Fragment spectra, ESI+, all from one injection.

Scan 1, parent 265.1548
89.0972;0.03 [C5H13O+ (loss of C9H8N2O2)]  89.1066;0.04 [C4H13N2+ (loss of C10H8O3)]  105.0317;0.07  110.0368;0.04  116.0708;0.10  117.0309;0.07 [C3H5N2O3+ (loss of C11H16)]  120.0790;0.04  121.0869;0.04  125.0970;0.04  145.0276;0.21 [C9H5O2+ (loss of C5H16N2O)]  146.0313;0.08  149.0608;0.05 [C9H9O2+ (loss of C5H12N2O)]  166.0868;0.07  177.0547;1.00 [C10H9O3+ (loss of C4H12N2)]  178.0593;0.14  218.0441;0.03  248.1296;0.09 [C14H18NO3+ (loss of NH3)]  265.1568;0.57 [C14H21N2O3+ precursor]
Assignment: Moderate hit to Feruloylputrescine, COc1cc(C=CC(=O)NCCCCN)ccc1O; C14H20N2O3 as [M+H]+. The formula is firmer than the structure. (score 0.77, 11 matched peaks). RT 1.8 min.

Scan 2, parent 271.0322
92.0491;0.12 [C6H6N+ from *c1ccc(N)cc1]  108.0436;0.11 [C6H6NO+ (loss of C3H5N3OS2)]  116.0283;0.05 [C3H6N3S+ (loss of C6H5NO2S)]  156.0114;1.00 [C6H6NO2S+ from *S(=O)(=O)c1ccc(N)cc1]  157.0140;0.06  271.0320;0.60 [C9H11N4O2S2+ precursor]
Assignment: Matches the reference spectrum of sulfamethizole. Formula C9H10N4O2S2, ion [M+H]+, structure Cc1nnc(NS(=O)(=O)c2ccc(N)cc2)s1. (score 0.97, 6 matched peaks). RT 2.2 min.

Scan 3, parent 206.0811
84.9620;0.03  116.0070;0.03  118.0641;0.17 [C8H8N+ from *c1c[nH]c2ccccc12]  119.0692;0.06  130.0643;0.31 [C9H8N+ indolylmethyl (quinolinium)]  131.0717;0.07  132.0809;0.09 [C9H10N+ from *Cc1c[nH]c2ccccc12]  142.0632;0.05  144.0817;0.06 [C10H10N+ (loss of CH2O3)]  146.0620;0.16  147.0639;0.04  160.0774;0.40  161.0768;0.04  165.1140;0.04  170.0616;0.18 [C11H8NO+ (loss of 2 H2O)]  188.0714;0.49 [C11H10NO2+ (loss of H2O)]  189.0729;0.10  206.0819;1.00 [C11H12NO3+ precursor]
Assignment: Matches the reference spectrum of Indolelactic acid. Formula C11H11NO3, ion [M+H]+, structure O=C(O)C(O)Cc1c[nH]c2ccccc12. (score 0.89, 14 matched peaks). RT 2.6 min.

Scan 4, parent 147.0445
87.0177;0.04  91.0539;0.14 [C7H7+ (loss of C2O2)]  104.0137;0.05  104.0446;0.03  112.1399;0.02  113.0180;0.05  119.0493;0.30 [C8H7O+ (loss of CO)]  120.0465;0.02  124.0136;0.03  129.1100;0.03  141.9962;0.03  147.0436;1.00 [C9H7O2+ precursor]
Assignment: Ion formula C9H7O2+; adduct and structure open. May be an in-source fragment. RT 2.8 min.

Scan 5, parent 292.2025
75.0926;0.06 [C3H11N2+]  134.8288;0.04  140.9976;0.05  145.0278;0.05 [C9H5O2+ (loss of C7H21N3)]  147.0448;0.76 [C9H7O2+ (loss of C7H19N3)]  160.0772;0.05 [C10H10NO+ (loss of C6H16N2O)]  173.0735;0.05  176.9912;0.05  197.0310;0.05  204.1010;0.86 [C12H14NO2+ (loss of C4H12N2)]  205.1050;0.17  221.0937;0.05  221.1304;0.12 [C12H17N2O2+ (loss of C4H9N)]  248.1083;0.06  275.1756;0.12 [C16H23N2O2+ (loss of NH3)]  285.9101;0.08  290.0797;0.05  292.2025;1.00 [C16H26N3O2+ precursor]
Assignment: Ion formula C16H26N3O2+; adduct and structure open. May be an in-source fragment. RT 2.8 min.

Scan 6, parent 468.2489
140.0664;0.04  145.0285;0.08 [C9H5O2+]  147.0430;0.17  148.0474;0.06  149.0602;0.03 [C9H9O2+]  177.0567;0.41  178.0542;0.06  204.1022;0.13 [C12H14NO2+]  205.1053;0.05  221.1283;0.04 [C12H17N2O2+]  234.1116;0.05 [C13H16NO3+]  274.1924;0.03 [C16H24N3O+ (loss of C10H10O4)]  275.1756;0.05 [C16H23N2O2+ (loss of C10H11NO3)]  292.2025;0.18 [C16H26N3O2+ (loss of C10H8O3)]  293.2064;0.04  322.2161;0.14 [C22H28NO+ (loss of C4H6N2O4)]  451.2227;0.06 [C26H31N2O5+ (loss of NH3)]  468.2503;1.00 [C26H34N3O5+ precursor]
Assignment: Ion formula C26H34N3O5+; adduct and structure open. RT 2.8 min.

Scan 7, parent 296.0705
85.0190;0.06  86.0947;0.05  93.0340;0.05 [C6H5O+]  93.0557;0.05 [C3H9O3+]  108.0438;0.12 [C6H6NO+ (loss of C6H8N2O3S)]  134.0608;0.27 [C8H8NO+ from *c1ccc(NC(C)=O)cc1]  135.0654;0.08  136.0752;0.07 [C8H10NO+ from *c1ccc(NC(C)=O)cc1]  147.0446;0.08 [C9H7O2+ (loss of C3H7N3O2S)]  160.0875;0.07 [C9H10N3+ (loss of C3H4O4S)]  162.0679;0.08  179.9363;0.05  190.0987;0.06 [C10H12N3O+ (loss of C2H2O3S)]  198.0227;0.48 [C8H8NO3S+ from *S(=O)(=O)c1ccc(NC(C)=O)cc1]  199.0284;0.06  236.0458;0.07  256.1257;0.05  296.0712;1.00 [C12H14N3O4S+ precursor]
Assignment: [M+H]+ of C12H13N3O4S: Acetyl-sulfamethoxazole, CC(=O)Nc1ccc(S(=O)(=O)Nc2cc(C)on2)cc1. RT 3.0 min.
Ranked candidates for C12H13N3O4S [M+H]+: Acetyl-sulfamethoxazole, CC(=O)Nc1ccc(S(=O)(=O)Nc2cc(C)on2)cc1: 1.00; none of these: 0.00

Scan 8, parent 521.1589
117.0333;0.04 [C8H5O+]  145.0082;0.03  145.0280;0.16 [C9H5O2+]  146.0287;0.05  146.0467;0.03  177.0545;1.00 [C10H9O3+]  178.0578;0.18  278.0585;0.03  345.1074;0.12  346.1113;0.04  371.0881;0.03  441.1991;0.04  521.1593;0.21 [C24H29N2O9S+ precursor]
Assignment: Likely formula C24H28N2O9S ([M+H]+, ion C24H29N2O9S+). RT 3.1 min.
Ranked candidates for C24H28N2O9S [M+H]+: COc1cc(C=CC(=O)NCCCCNC(=O)C=Cc2ccc(OS(=O)(=O)O)c(OC)c2)ccc1O (in silico): 0.14; none of these: 0.86

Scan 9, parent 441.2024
117.0323;0.05  145.0274;0.24 [C9H5O2+]  149.0600;0.06 [C9H9O2+]  177.0553;1.00 [C10H9O3+]  178.0592;0.14  265.1577;0.32 [C19H21O+ (loss of C5H8N2O5)]  266.1546;0.04 [C18H20NO+ (loss of C6H9NO5)]  441.2014;0.20 [C24H29N2O6+ precursor]
Assignment: Tentative: Diferuloyl putrescine (C24H28N2O6, [M+H]+), Oc1ccc(C=CC(=O)NCCCCNC(=O)C=Cc2ccc(O)c(OC)c2)cc1OC, or a close isomer. RT 3.4 min.

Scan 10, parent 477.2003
124.0397;0.10 [C6H6NO2+]  136.9175;0.08  161.0187;0.09 [C4H5N2O5+]  165.0709;0.08 [C13H9+]  268.0830;0.10 [C12H14NO6+]  275.9264;0.08  280.0490;0.10  299.1365;0.20 [C15H20N2NaO3+ (loss of C10H10O3)]  300.1397;0.22  340.3961;0.07  355.1230;0.12  366.9139;0.07  376.1257;0.08  399.1488;0.08  429.9791;0.09  459.1510;0.13  475.1762;0.18  477.1966;1.00 [C25H30N2NaO6+ precursor]
Assignment: Likely formula C25H30N2O6 ([M+Na]+, ion C25H30N2NaO6+). This ion alone may not settle the call. RT 3.6 min.

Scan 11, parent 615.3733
119.0860;0.07 [C9H11+]  129.0912;0.08 [C7H13O2+]  147.0652;0.07 [C6H11O4+]  173.1301;0.14  201.1685;0.07  213.1653;0.09 [C16H21+]  227.1795;0.16 [C17H23+]  243.9355;0.07  253.1954;0.16 [C19H25+]  309.2647;0.08  367.2971;0.12  385.2644;0.07  385.3097;1.00 [C26H41O2+]  386.3122;0.22  403.3213;0.54 [C26H43O3+]  404.3291;0.22  561.3433;0.13 [C32H49O8+ (loss of 3 H2O)]  579.3464;0.10
Assignment: Ion formula C32H55O11+; adduct and structure open. Likely class: Steroids and steroid derivatives. RT 4.1 min.

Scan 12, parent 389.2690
133.0619;0.09  135.0792;0.12  145.1011;0.10 [C11H13+]  175.1121;0.11 [C12H15O+]  225.1302;0.17  245.1561;0.11  261.1572;0.11  296.0977;0.09  300.1531;0.08  310.1950;0.11  317.2245;0.08 [C24H29+ (loss of H8O4)]  335.2391;0.21 [C24H31O+ (loss of 3 H2O)]  353.2502;0.85 [C24H33O2+ (loss of 2 H2O)]  354.2501;0.31  371.2590;0.32 [C24H35O3+ (loss of H2O)]  372.2604;0.18  387.1755;0.12  389.2668;1.00 [C24H37O4+ precursor]
Assignment: Likely formula C24H36O4 ([M+H]+, ion C24H37O4+). RT 4.2 min.
Ranked candidates: 3,12-Diketocholanic acid, CC(CCC(=O)O)C1CCC2C3CCC4CC(=O)CCC4(C)C3CC(=O)C12C as [M+H]+: 0.35; 7-Ketodeoxycholic acid, CC(CCC(=O)O)C1CCC2C3C(=O)CC4CC(O)CCC4(C)C3CC(O)C12C as [M+H-H2O]+: 0.07; 3alpha-Hydroxy-15-oxo-5beta-chol-8-en-24-oic Acid, CC(CCC(=O)O)C1CC(=O)C2C3=C(CCC21C)C1(C)CCC(O)CC1CC3 as [M+H]+: 0.04; none of these: 0.54

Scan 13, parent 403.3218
129.0932;0.15  133.1013;0.10 [C10H13+]  161.1350;0.07  183.1404;0.06  200.1557;0.06  214.9676;0.06  227.1786;0.06 [C17H23+ (loss of C9H20O3)]  239.1816;0.09  254.2032;0.08  257.1899;0.08 [C18H25O+ (loss of C8H18O2)]  323.2777;0.06  349.2858;0.08  350.2859;0.07  367.2980;0.12 [C26H39O+ (loss of 2 H2O)]  385.3127;1.00 [C26H41O2+ (loss of H2O)]  386.3091;0.10  387.3178;0.12  403.3169;0.19 [C26H43O3+ precursor]
Assignment: Ion formula C26H43O3+; adduct and structure open. RT 4.5 min.
Ranked candidates for C26H42O3 [M+H]+: CC(=O)C12CCCCC1CC1C3CC(C)C4(O)CC(O)CCC4(C)C3CCC12C: 0.05; CC(CCCC(C)(C)O)C1CCC2C(C=CC3=CC(O)CC(O)C3)=CCCC21C: 0.04; CC(CCCC(C)(C)O)C1CCC2C(=CC=C3CC(O)CCC3=O)CCCC21C: 0.04; none of these: 0.87

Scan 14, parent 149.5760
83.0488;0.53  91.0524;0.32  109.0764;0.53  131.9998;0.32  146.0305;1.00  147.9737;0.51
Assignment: No annotation. RT 4.5 min.

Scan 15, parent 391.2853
107.0846;0.06 [C8H11+]  119.0829;0.05  131.0838;0.05  133.1023;0.09 [C10H13+]  147.1160;0.05 [C11H15+]  157.0977;0.04  159.1178;0.05 [C12H15+]  175.1489;0.05 [C13H19+]  201.1674;0.04  207.1395;0.04 [C13H19O2+ (loss of C11H20O2)]  213.1627;0.10 [C16H21+ (loss of C8H18O4)]  241.1964;0.05 [C18H25+ (loss of C6H14O4)]  245.1576;0.06  355.2633;1.00 [C24H35O2+ (loss of 2 H2O)]  356.2692;0.26  373.2736;0.17 [C24H37O3+ (loss of H2O)]  389.2665;0.04  391.2885;0.13 [C24H39O4+ precursor]
Assignment: Ion formula C24H39O4+; adduct and structure open. RT 4.5 min.

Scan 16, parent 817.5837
225.1673;0.04  245.1546;0.09 [C16H21O2+]  247.1670;0.05  254.2023;0.04  255.2124;0.07 [C19H27+]  289.2137;0.03  337.2580;0.06 [C17H37O6+]  355.2659;1.00 [C24H35O2+]  356.2652;0.21  371.7162;0.04  373.2760;0.62 [C24H37O3+]  374.2808;0.13  375.2846;0.04  391.2851;0.04  621.2750;0.04  799.5618;0.07  801.5652;0.04  817.5798;0.13 [C48H81O10+ precursor]
Assignment: Ion formula C48H81O10+; adduct and structure open. Likely class: Steroids and steroid derivatives. RT 4.6 min.
Ranked candidates for C24H40O5 [2M+H]+: cholic acid, CC(CCC(=O)O)C1CCC2C3C(O)CC4CC(O)CCC4(C)C3CC(O)C12C: 0.30; none of these: 0.70

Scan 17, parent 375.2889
93.0708;0.07 [C7H9+]  97.0627;0.08  109.0961;0.13  121.1029;0.07  145.1091;0.07  149.1328;0.11 [C11H17+]  159.1206;0.09  175.1419;0.07  182.1275;0.06  187.1445;0.07  201.0753;0.08  202.1777;0.08  247.1694;0.07 [C16H23O2+ (loss of C8H16O)]  249.1481;0.06 [C15H21O3+ (loss of C9H18)]  357.2093;0.07  357.2810;1.00 [C24H37O2+ (loss of H2O)]  358.2840;0.25  359.2823;0.08
Assignment: Ion formula C24H39O3+; adduct and structure open. RT 5.2 min.

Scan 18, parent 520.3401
79.0534;0.04 [C6H7+]  104.1074;0.41 [C5H14NO+]  105.1053;0.05  125.0030;0.08  140.9291;0.05  184.0750;0.44  213.1186;0.04  262.2447;0.04  328.1514;0.05 [C12H27NO7P+ (loss of C14H24)]  370.2433;0.05  449.2224;0.05  498.5524;0.05  500.0342;0.06  502.1892;0.07  502.3282;0.07 [C26H49NO6P+ (loss of H2O)]  517.3375;0.06  518.3572;0.05  520.3424;1.00 [C26H51NO7P+ precursor]
Assignment: Fragments are those of a lysophosphatidylcholine. Mass fits LPC 18:2, C26H50NO7P, as [M+H]+. RT 5.9 min.

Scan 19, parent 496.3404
86.0949;0.07  101.0710;0.06  125.0024;0.07  184.0736;1.00 [C5H15NO4P+]  185.0729;0.05  194.0491;0.06  237.0298;0.04  313.2747;0.06 [C19H37O3+ (loss of C5H14NO4P)]  321.2607;0.05  337.2178;0.05  343.2190;0.05  346.1284;0.05  349.2350;0.05 [C21H33O4+ (loss of C3H18NO3P)]  354.1710;0.05  396.1778;0.05  479.2705;0.04  493.3218;0.05  496.3365;0.24 [C24H51NO7P+ precursor]
Assignment: Ion formula C24H51NO7P+; adduct and structure open. RT 6.0 min.

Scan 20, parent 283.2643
83.0844;0.48 [C6H11+]  85.1008;0.32 [C6H13+ (loss of C12H22O2)]  95.0848;0.33 [C7H11+ (loss of C11H24O2)]  97.0638;0.23 [C6H9O+ (loss of C12H26O)]  97.1007;0.42 [C7H13+ (loss of C11H22O2)]  111.1155;0.32  121.1009;0.24 [C9H13+ (loss of C9H22O2)]  125.0960;0.22 [C8H13O+ (loss of C10H22O)]  135.1164;0.40 [C10H15+ (loss of C8H20O2)]  139.1132;0.30 [C9H15O+ (loss of C9H20O)]  149.1326;0.31 [C11H17+ (loss of C7H18O2)]  153.1276;0.30 [C10H17O+ (loss of C8H18O)]  163.1487;0.23  167.1439;0.25 [C11H19O+ (loss of C7H16O)]  177.1642;0.22  247.2420;0.81 [C18H31+ (loss of 2 H2O)]  265.2533;1.00 [C18H33O+ (loss of H2O)]  266.2566;0.27
Assignment: Ion formula C18H35O2+; adduct and structure open. RT 6.3 min.

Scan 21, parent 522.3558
97.1023;0.04 [C7H13+]  104.1055;0.18  106.0509;0.05 [C3H8NO3+]  135.1208;0.03  184.0738;0.50 [C5H15NO4P+]  185.0816;0.02 [C9H13O4+]  244.0303;0.03  289.2748;0.02 [C17H37O3+]  320.9805;0.02  339.2861;0.05  340.2895;0.03  341.3059;0.07 [C21H41O3+ (loss of C5H12NO4P)]  342.3032;0.02 [C20H40NO3+ (loss of C6H13O4P)]  485.3799;0.03  504.3409;0.03  519.3332;0.05  519.9121;0.03  522.3567;1.00
Assignment: Ion formula C26H53NO7P+; adduct and structure open. RT 6.4 min.

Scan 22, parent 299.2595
81.0693;0.08 [C6H9+]  83.0854;0.09 [C6H11+]  95.0854;0.06 [C7H11+]  97.1008;0.12 [C7H13+]  109.1006;0.06 [C8H13+ (loss of C10H22O3)]  111.1170;0.09 [C8H15+ (loss of C10H20O3)]  123.1168;0.09 [C9H15+ (loss of C9H20O3)]  125.1340;0.05  141.1277;0.31 [C9H17O+ (loss of C9H18O2)]  165.1285;0.05  179.1449;0.04  193.1593;0.03  235.2424;0.04 [C17H31+ (loss of CH2O2 + H2O)]  245.2273;0.12 [C18H29+ (loss of 3 H2O)]  253.2528;0.22 [C17H33O+ (loss of CH2O2)]  263.2393;0.17 [C18H31O+ (loss of 2 H2O)]  281.2494;0.16 [C18H33O2+ (loss of H2O)]  299.2594;1.00 [C18H35O3+ precursor]
Assignment: Ion formula C18H35O3+; adduct and structure open. RT 6.5 min.

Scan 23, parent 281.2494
81.0688;0.31 [C6H9+]  83.0827;0.18  95.0857;0.20 [C7H11+ (loss of C11H22O2)]  97.1003;0.12 [C7H13+ (loss of C11H20O2)]  107.0827;0.21  109.1008;0.36 [C8H13+ (loss of C10H20O2)]  121.0991;0.14  123.1157;0.37 [C9H15+ (loss of C9H18O2)]  125.1303;0.09  141.1047;0.09  141.1279;1.00 [C9H17O+ (loss of C9H16O)]  142.1297;0.23  147.1178;0.08 [C11H15+ (loss of C7H18O2)]  165.1326;0.10  245.2278;0.38 [C18H29+ (loss of 2 H2O)]  253.2528;0.27 [C17H33O+ (loss of CO)]  254.2550;0.10  281.2486;0.32 [C18H33O2+ precursor]
Assignment: Ion formula C18H33O2+; adduct and structure open. RT 6.5 min.

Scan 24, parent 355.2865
81.0681;0.10  83.0842;0.07  95.0832;0.12  107.0848;0.07 [C8H11+]  109.1002;0.10 [C8H13+]  121.1010;0.09 [C9H13+]  123.1173;0.09 [C9H15+]  137.1306;0.07  147.1183;0.06 [C11H15+]  175.1499;0.08  179.1796;0.08 [C13H23+ (loss of C8H16O4)]  245.2282;0.48 [C18H29+ (loss of C3H10O4)]  246.2296;0.16  263.2385;0.96 [C18H31O+ (loss of C3H8O3)]  264.2392;0.12  337.2768;0.53  338.2796;0.10  355.2846;1.00 [C21H39O4+ precursor]
Assignment: MG 18:2, C21H38O4, [M+H]+ (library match). RT 6.7 min.

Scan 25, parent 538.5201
126.9633;0.04  163.0695;0.05  234.0264;0.04  252.2688;0.09 [C17H34N+]  253.2766;0.04  263.9615;0.05  264.2358;0.04  264.2693;1.00 [C18H34N+]  265.2126;0.04  265.2704;0.23  282.2804;0.11 [C18H36NO+]  283.2828;0.08  322.9661;0.04  326.9919;0.05  502.5013;0.09 [C34H64NO+ (loss of 2 H2O)]  520.5083;0.70 [C34H66NO2+ (loss of H2O)]  521.5140;0.28  522.5114;0.07
Assignment: Head-group and chain ions give ceramide: Cer 18:1;O2/16:0, C34H67NO3, [M+H]+. Double-bond positions are not determined. RT 9.8 min.

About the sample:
Sample origin: Homo sapiens
Acquired on: impact
Method: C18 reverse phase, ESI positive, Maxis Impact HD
Time: day 12
Material: feces
Extract: ethanol-water (9:1)
Clinical group: healthy
Title: Malawi Legume Study
Accession: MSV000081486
